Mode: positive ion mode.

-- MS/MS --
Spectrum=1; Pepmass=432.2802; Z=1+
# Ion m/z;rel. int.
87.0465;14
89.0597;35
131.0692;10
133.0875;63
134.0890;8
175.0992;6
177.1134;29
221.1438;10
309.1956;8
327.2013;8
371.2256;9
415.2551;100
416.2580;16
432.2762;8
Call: Composition C18H42NO10+; not identified further. Class: Organooxygen compounds. Observed at 153 s.
Fragment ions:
m/z 432.2762 precursor
m/z 415.2551 C18H39O10+
m/z 371.2256 C16H35O9+
m/z 327.2013 C14H31O8+
m/z 177.1134 C11H15NO+•
m/z 131.0692 C6H11O3+
m/z 89.0597 C4H9O2+

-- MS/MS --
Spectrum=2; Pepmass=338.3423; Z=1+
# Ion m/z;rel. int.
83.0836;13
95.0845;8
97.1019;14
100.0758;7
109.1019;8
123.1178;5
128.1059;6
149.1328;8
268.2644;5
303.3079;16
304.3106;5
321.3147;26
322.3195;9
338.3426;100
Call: Likely formula C22H43NO ([M+H]+, ion C22H44NO+). Class: Fatty Acyls. Observed at 475 s.
Fragment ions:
m/z 338.3426 precursor
m/z 321.3147 C22H41O+
m/z 268.2644 C17H34NO+
m/z 149.1328 C11H17+
m/z 128.1059 C7H14NO+
m/z 109.1019 C8H13+
m/z 100.0758 C5H10NO+
m/z 97.1019 C7H13+
m/z 95.0845 C7H11+

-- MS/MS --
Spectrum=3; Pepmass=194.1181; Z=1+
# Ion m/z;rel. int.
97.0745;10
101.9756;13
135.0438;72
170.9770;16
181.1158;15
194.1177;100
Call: Composition C11H16NO2+; not identified further. Observed at 666 s.
Fragment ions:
m/z 194.1177 precursor
m/z 135.0438 C8H7O2+

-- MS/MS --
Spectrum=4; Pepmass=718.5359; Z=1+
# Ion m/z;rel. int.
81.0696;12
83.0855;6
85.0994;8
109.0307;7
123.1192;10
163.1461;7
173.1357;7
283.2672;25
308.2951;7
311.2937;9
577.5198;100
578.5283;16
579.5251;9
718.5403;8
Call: [M+H]+ of PE 34:1, C39H76NO8P (rule-based lipid annotation). Observed at 719 s.
Fragment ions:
m/z 718.5403 precursor
m/z 578.5283 C33H73NO4P+
m/z 577.5198 C37H69O4+
m/z 311.2937 C20H39O2+
m/z 308.2951 C20H38NO+
m/z 83.0855 C6H11+
m/z 81.0696 C6H9+

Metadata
Species: Homo sapiens
Mass spectrometer: maXis
Study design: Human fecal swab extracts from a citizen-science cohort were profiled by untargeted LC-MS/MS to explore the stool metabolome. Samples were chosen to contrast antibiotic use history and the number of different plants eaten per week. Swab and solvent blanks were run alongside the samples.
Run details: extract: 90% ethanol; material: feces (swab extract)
Dataset: AMG 500 09202016
